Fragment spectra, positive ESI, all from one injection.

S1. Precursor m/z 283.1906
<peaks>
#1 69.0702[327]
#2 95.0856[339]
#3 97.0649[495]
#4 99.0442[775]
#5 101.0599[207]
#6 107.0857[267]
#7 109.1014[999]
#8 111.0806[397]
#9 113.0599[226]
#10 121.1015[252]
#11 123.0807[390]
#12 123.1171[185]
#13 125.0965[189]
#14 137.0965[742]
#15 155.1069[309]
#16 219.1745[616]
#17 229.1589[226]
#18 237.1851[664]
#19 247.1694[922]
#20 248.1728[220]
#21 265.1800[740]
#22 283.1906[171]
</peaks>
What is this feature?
Composition C16H27O4+; not identified further. tR 4.3 min.
Peak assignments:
- 283.1906 = C16H27O4+ precursor
- 265.1800 = C16H25O3+ (H2O lost)
- 247.1694 = C16H23O2+ (2 H2O lost)
- 237.1851 = C15H25O2+ (CH2O2 lost)
- 229.1589 = C16H21O+ (3 H2O lost)
- 219.1745 = C15H23O+ (CH2O2 + H2O lost)
- 155.1069 = C9H15O2+
- 125.0965 = C8H13O+
- 123.1171 = C9H15+
- 113.0599 = C6H9O2+
- 111.0806 = C7H11O+
- 109.1014 = C8H13+
- 107.0857 = C8H11+
- 101.0599 = C5H9O2+
- 99.0442 = C5H7O2+
- 97.0649 = C6H9O+
- 95.0856 = C7H11+
- 69.0702 = C5H9+

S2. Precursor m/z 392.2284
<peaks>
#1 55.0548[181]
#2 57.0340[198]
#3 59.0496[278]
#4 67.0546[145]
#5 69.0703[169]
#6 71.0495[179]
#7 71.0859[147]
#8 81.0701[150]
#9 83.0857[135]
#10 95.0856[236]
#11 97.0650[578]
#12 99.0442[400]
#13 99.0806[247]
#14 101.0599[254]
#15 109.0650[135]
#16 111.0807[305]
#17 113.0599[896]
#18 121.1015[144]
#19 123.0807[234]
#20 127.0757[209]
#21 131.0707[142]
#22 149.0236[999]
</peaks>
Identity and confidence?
C18H34NO8+; most likely C18H30O8 as [M+NH4]+. No structure assigned. tR 4.2 min.
Peak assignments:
- 149.0236 = C8H5O3+
- 131.0707 = C6H11O3+
- 127.0757 = C7H11O2+
- 113.0599 = C6H9O2+
- 111.0807 = C7H11O+
- 109.0650 = C7H9O+
- 101.0599 = C5H9O2+
- 99.0806 = C6H11O+
- 99.0442 = C5H7O2+
- 97.0650 = C6H9O+
- 95.0856 = C7H11+
- 83.0857 = C6H11+
- 81.0701 = C6H9+
- 71.0859 = C5H11+
- 71.0495 = C4H7O+
- 69.0703 = C5H9+
- 67.0546 = C5H7+
- 59.0496 = C3H7O+
- 57.0340 = C3H5O+
- 55.0548 = C4H7+

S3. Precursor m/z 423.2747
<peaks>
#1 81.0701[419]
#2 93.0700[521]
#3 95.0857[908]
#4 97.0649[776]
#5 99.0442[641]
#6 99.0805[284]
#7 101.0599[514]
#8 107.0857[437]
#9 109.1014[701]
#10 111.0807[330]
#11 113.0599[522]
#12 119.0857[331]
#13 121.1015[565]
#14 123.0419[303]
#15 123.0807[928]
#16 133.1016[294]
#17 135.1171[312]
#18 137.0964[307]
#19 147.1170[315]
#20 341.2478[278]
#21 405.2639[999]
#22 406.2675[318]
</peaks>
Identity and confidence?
Composition C24H39O6+; not identified further. tR 4.2 min.
Peak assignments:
- 405.2639 = C24H37O5+ (H2O lost)
- 341.2478 = C23H33O2+ (CH6O4 lost)
- 147.1170 = C11H15+
- 135.1171 = C10H15+
- 133.1016 = C10H13+
- 119.0857 = C9H11+
- 113.0599 = C6H9O2+
- 111.0807 = C7H11O+
- 109.1014 = C8H13+
- 107.0857 = C8H11+
- 101.0599 = C5H9O2+
- 99.0805 = C6H11O+
- 99.0442 = C5H7O2+
- 97.0649 = C6H9O+
- 95.0857 = C7H11+
- 93.0700 = C7H9+
- 81.0701 = C6H9+

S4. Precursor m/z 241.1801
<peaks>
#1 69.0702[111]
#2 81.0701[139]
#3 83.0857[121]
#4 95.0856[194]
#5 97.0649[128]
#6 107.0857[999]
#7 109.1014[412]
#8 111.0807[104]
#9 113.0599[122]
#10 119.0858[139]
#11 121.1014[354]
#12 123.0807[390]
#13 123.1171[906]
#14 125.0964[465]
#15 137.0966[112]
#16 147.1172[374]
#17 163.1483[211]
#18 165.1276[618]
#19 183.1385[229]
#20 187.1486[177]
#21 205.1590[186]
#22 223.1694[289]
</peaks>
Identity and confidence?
C14H25O3+; most likely C14H24O3 as [M+H]+. No structure assigned. tR 4.2 min.
Peak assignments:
- 223.1694 = C14H23O2+ (H2O lost)
- 205.1590 = C14H21O+ (2 H2O lost)
- 187.1486 = C14H19+ (3 H2O lost)
- 183.1385 = C11H19O2+ (C3H6O lost)
- 165.1276 = C11H17O+ (C3H8O2 lost)
- 163.1483 = C12H19+ (C2H6O3 lost)
- 147.1172 = C11H15+ (C3H10O3 lost)
- 125.0964 = C8H13O+
- 123.1171 = C9H15+
- 119.0858 = C9H11+
- 113.0599 = C6H9O2+
- 111.0807 = C7H11O+
- 109.1014 = C8H13+
- 107.0857 = C8H11+
- 97.0649 = C6H9O+
- 95.0856 = C7H11+
- 83.0857 = C6H11+
- 81.0701 = C6H9+
- 69.0702 = C5H9+

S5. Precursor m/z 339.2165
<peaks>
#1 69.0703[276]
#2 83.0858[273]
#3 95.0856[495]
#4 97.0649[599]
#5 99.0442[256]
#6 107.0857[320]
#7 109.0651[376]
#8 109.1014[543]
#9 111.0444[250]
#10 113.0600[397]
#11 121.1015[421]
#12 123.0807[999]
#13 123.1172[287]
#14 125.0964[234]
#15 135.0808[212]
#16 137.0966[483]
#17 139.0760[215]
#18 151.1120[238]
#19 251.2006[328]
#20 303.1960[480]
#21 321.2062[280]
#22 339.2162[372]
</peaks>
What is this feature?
Best ion formula, uncertain: C19H31O5+. This ion alone may not settle the call. tR 4.3 min.
Peak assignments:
- 339.2162 = C19H31O5+ precursor
- 321.2062 = C19H29O4+ (H2O lost)
- 303.1960 = C19H27O3+ (2 H2O lost)
- 251.2006 = C16H27O2+ (C3H4O3 lost)
- 151.1120 = C10H15O+
- 139.0760 = C8H11O2+
- 135.0808 = C9H11O+
- 125.0964 = C8H13O+
- 123.1172 = C9H15+
- 113.0600 = C6H9O2+
- 111.0444 = C6H7O2+
- 109.1014 = C8H13+
- 109.0651 = C7H9O+
- 107.0857 = C8H11+
- 99.0442 = C5H7O2+
- 97.0649 = C6H9O+
- 95.0856 = C7H11+
- 83.0858 = C6H11+
- 69.0703 = C5H9+

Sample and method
Organism or sample type: Mus musculus
Mass spectrometer: Q Exactive
Study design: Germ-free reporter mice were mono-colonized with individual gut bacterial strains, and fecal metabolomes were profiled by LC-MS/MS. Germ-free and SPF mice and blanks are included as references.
Material: feces
Treatment: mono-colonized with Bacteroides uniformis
Dataset: Mono-Colonized GF Reporter Mice
